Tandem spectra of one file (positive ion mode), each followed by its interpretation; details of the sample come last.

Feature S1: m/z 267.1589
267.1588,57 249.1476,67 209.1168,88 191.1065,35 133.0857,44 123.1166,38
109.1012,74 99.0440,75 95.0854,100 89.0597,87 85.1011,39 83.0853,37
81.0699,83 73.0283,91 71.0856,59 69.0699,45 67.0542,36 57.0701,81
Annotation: Composition C15H23O4+; not identified further. RT 0.1 min.
Annotated peaks: 57.0701 C4H9+; 67.0542 C5H7+; 69.0699 C5H9+; 71.0856 C5H11+; 73.0283 C3H5O2+; 81.0699 C6H9+; 83.0853 C6H11+; 85.1011 C6H13+; 95.0854 C7H11+; 99.0440 C5H7O2+; 109.1012 C8H13+; 123.1166 C9H15+; 191.1065 C12H15O2+ loss of C3H8O2; 209.1168 C12H17O3+ loss of C3H6O; 249.1476 C15H21O3+ loss of H2O; 267.1588 C15H23O4+ (precursor)

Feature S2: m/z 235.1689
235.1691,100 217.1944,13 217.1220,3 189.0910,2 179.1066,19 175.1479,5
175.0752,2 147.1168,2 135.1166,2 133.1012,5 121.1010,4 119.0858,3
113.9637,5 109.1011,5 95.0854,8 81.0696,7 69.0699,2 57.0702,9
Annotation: Likely formula C15H22O2 ([M+H]+, ion C15H23O2+). RT 0.1 min.
Candidates for C15H22O2 [M+H]+, with the chance of each: 3,5-Ditert-butyl-4-hydroxybenzaldehyde, CC(C)(C)c1cc(C=O)cc(C(C)(C)C)c1O: 11%; 3,5-Di-tert-butylsalicylaldehyde, CC(C)(C)c1cc(C=O)c(O)c(C(C)(C)C)c1: 11%; 3,5-Di-tert-butylbenzoic acid, CC(C)(C)c1cc(C(=O)O)cc(C(C)(C)C)c1: 4%; none of these: 74%
Annotated peaks: 57.0702 C4H9+; 69.0699 C5H9+; 81.0696 C6H9+; 95.0854 C7H11+; 109.1011 C8H13+; 119.0858 C9H11+; 121.1010 C9H13+; 133.1012 C10H13+; 135.1166 C10H15+; 147.1168 C11H15+ loss of C4H8O2; 175.1479 C13H19+ loss of C2H4O2; 179.1066 C11H15O2+ loss of C4H8; 235.1691 C15H23O2+ (precursor)

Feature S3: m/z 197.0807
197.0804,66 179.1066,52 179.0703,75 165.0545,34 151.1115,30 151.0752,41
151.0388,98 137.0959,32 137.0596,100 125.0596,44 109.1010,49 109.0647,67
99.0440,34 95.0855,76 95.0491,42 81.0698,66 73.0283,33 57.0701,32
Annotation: Likely formula C10H12O4 ([M+H]+, ion C10H13O4+). RT 0.1 min.
Annotated peaks: 57.0701 C4H9+; 73.0283 C3H5O2+; 81.0698 C6H9+; 95.0491 C6H7O+; 95.0855 C7H11+; 99.0440 C5H7O2+ loss of C5H6O2; 109.0647 C7H9O+ loss of C3H4O3; 109.1010 C8H13+ loss of C2O4; 125.0596 C7H9O2+ loss of C3H4O2; 137.0596 C8H9O2+ loss of C2H4O2; 151.0388 C8H7O3+ loss of C2H6O; 151.0752 C9H11O2+ loss of CH2O2; 165.0545 C9H9O3+ loss of CH4O; 179.0703 C10H11O3+ loss of H2O; 197.0804 C10H13O4+ (precursor)

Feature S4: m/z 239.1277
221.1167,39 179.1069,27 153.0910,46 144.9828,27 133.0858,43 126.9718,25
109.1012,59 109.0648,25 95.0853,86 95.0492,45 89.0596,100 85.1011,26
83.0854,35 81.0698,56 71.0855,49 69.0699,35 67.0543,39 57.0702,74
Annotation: Likely formula C13H18O4 ([M+H]+, ion C13H19O4+). RT 0.1 min.
Annotated peaks: 57.0702 C4H9+; 67.0543 C5H7+; 69.0699 C5H9+; 71.0855 C5H11+; 81.0698 C6H9+; 83.0854 C6H11+; 85.1011 C6H13+; 89.0596 C4H9O2+; 95.0492 C6H7O+; 95.0853 C7H11+; 109.0648 C7H9O+; 109.1012 C8H13+; 133.0858 C6H13O3+; 153.0910 C9H13O2+ loss of C4H6O2; 179.1069 C11H15O2+ loss of C2H4O2; 221.1167 C13H17O3+ loss of H2O

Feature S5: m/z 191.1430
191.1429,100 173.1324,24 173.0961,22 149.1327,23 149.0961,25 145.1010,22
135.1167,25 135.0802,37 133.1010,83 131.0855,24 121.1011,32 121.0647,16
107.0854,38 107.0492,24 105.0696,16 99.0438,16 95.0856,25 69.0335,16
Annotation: Composition C13H19O+; not identified further. RT 0.2 min.
Annotated peaks: 69.0335 C4H5O+; 95.0856 C7H11+ loss of C6H8O; 105.0696 C8H9+ loss of C5H10O; 107.0492 C7H7O+ loss of C6H12; 107.0854 C8H11+ loss of C5H8O; 121.0647 C8H9O+ loss of C5H10; 121.1011 C9H13+ loss of C4H6O; 131.0855 C10H11+ loss of C3H8O; 133.1010 C10H13+ loss of C3H6O; 135.0802 C9H11O+ loss of C4H8; 135.1167 C10H15+ loss of C3H4O; 145.1010 C11H13+ loss of C2H6O; 149.0961 C10H13O+ loss of C3H6; 149.1327 C11H17+ loss of C2H2O; 173.1324 C13H17+ loss of H2O; 191.1429 C13H19O+ (precursor)

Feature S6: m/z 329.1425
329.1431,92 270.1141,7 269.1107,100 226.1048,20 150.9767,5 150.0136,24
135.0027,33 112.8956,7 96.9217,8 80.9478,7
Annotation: No annotation. RT 0.3 min.

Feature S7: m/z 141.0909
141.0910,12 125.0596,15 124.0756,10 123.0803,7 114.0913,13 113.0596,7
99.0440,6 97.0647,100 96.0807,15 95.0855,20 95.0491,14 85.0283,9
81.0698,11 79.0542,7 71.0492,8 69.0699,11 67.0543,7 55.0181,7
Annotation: Composition C8H13O2+; not identified further. RT 0.7 min.
Annotated peaks: 55.0181 C3H3O+ loss of C5H10O; 67.0543 C5H7+ loss of C3H6O2; 69.0699 C5H9+ loss of C3H4O2; 71.0492 C4H7O+ loss of C4H6O; 79.0542 C6H7+ loss of C2H6O2; 81.0698 C6H9+ loss of C2H4O2; 85.0283 C4H5O2+ loss of C4H8; 95.0491 C6H7O+ loss of C2H6O; 95.0855 C7H11+ loss of CH2O2; 97.0647 C6H9O+ loss of C2H4O; 99.0440 C5H7O2+ loss of C3H6; 113.0596 C6H9O2+ loss of C2H4; 123.0803 C8H11O+ loss of H2O; 125.0596 C7H9O2+ loss of CH4; 141.0910 C8H13O2+ (precursor)

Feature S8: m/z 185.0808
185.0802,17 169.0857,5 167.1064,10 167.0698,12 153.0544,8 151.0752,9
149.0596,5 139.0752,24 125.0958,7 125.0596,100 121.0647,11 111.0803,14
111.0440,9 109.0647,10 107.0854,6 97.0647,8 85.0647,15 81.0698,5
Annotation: Likely formula C9H12O4 ([M+H]+, ion C9H13O4+). RT 0.9 min.
Annotated peaks: 81.0698 C6H9+; 85.0647 C5H9O+; 97.0647 C6H9O+ loss of C3H4O3; 107.0854 C8H11+ loss of CH2O4; 109.0647 C7H9O+ loss of C2H4O3; 111.0440 C6H7O2+ loss of C3H6O2; 111.0803 C7H11O+ loss of C2H2O3; 121.0647 C8H9O+ loss of CH2O2 + H2O; 125.0596 C7H9O2+ loss of C2H4O2; 139.0752 C8H11O2+ loss of CH2O2; 149.0596 C9H9O2+ loss of 2 H2O; 153.0544 C8H9O3+ loss of CH4O; 167.0698 C9H11O3+ loss of H2O; 185.0802 C9H13O4+ (precursor)

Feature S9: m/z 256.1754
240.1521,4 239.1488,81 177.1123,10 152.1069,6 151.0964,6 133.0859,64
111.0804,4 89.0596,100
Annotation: Best structure, with high confidence: pentaethylene glycol, OCCOCCOCCOCCOCCO (C10H22O6, [M+NH4]+). RT 0.9 min.
Candidates for C10H22O6 [M+NH4]+, with the chance of each: pentaethylene glycol, OCCOCCOCCOCCOCCO: 90%; none of these: 10%
Annotated peaks: 89.0596 C4H9O2+ (*CCOCCO); 111.0804 C7H11O+; 133.0859 C6H13O3+ (*CCOCCOCCO); 151.0964 C6H15O4+ (*OCCOCCOCCO); 152.1069 C9H14NO+; 177.1123 C8H17O4+ (*CCOCCOCCOCCO); 239.1488 C10H23O6+ loss of NH3

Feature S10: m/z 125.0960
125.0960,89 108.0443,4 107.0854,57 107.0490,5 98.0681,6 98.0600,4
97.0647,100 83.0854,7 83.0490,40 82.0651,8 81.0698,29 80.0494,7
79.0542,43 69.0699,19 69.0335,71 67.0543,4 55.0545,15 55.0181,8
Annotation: Composition C8H13O+; not identified further. RT 0.9 min.
Annotated peaks: 55.0181 C3H3O+ loss of C5H10; 55.0545 C4H7+ loss of C4H6O; 67.0543 C5H7+ loss of C3H6O; 69.0335 C4H5O+ loss of C4H8; 69.0699 C5H9+ loss of C3H4O; 79.0542 C6H7+ loss of C2H6O; 81.0698 C6H9+ loss of C2H4O; 83.0490 C5H7O+ loss of C3H6; 83.0854 C6H11+ loss of C2H2O; 97.0647 C6H9O+ loss of C2H4; 107.0854 C8H11+ loss of H2O; 125.0960 C8H13O+ (precursor)

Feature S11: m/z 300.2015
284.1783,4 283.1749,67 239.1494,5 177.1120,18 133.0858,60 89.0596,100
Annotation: Best structure, with high confidence: Hexaethylene glycol, OCCOCCOCCOCCOCCOCCO (C12H26O7, [M+NH4]+). Class: Organooxygen compounds. RT 0.9 min.
Candidates for C12H26O7 [M+NH4]+, with the chance of each: Hexaethylene glycol, OCCOCCOCCOCCOCCOCCO: 93%; none of these: 7%
Annotated peaks: 89.0596 C4H9O2+ (*CCOCCO); 133.0858 C6H13O3+ (*CCOCCOCCO); 239.1494 C10H23O6+ (*OCCOCCOCCOCCOCCO); 283.1749 C12H27O7+ loss of NH3

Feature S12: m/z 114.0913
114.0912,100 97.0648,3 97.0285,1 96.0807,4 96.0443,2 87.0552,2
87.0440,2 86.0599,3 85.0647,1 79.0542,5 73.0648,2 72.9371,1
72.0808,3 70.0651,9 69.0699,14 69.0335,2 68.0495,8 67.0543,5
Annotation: Composition C6H12NO+; not identified further. RT 0.9 min.
Annotated peaks: 67.0543 C5H7+ loss of CH5NO; 68.0495 C4H6N+ loss of C2H6O; 69.0335 C4H5O+ loss of C2H7N; 69.0699 C5H9+ loss of CH3NO; 70.0651 C4H8N+ loss of C2H4O; 72.0808 C4H10N+ loss of C2H2O; 73.0648 C4H9O+ loss of C2H3N; 79.0542 C6H7+ loss of H2O + NH3; 85.0647 C5H9O+ loss of CH3N; 86.0599 C4H8NO+ loss of C2H4; 96.0807 C6H10N+ loss of H2O; 97.0648 C6H9O+ loss of NH3; 114.0912 C6H12NO+ (precursor)

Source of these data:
Source given for the study: built environment
MS platform: Q Exactive
Run details: method: C18 positive ESI Q Exactive Plus; setting: research building; surface location: door_handle_lab; material: metal surface swab; extract: 50% ethanol
Project: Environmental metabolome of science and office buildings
Keywords: built environment
Repository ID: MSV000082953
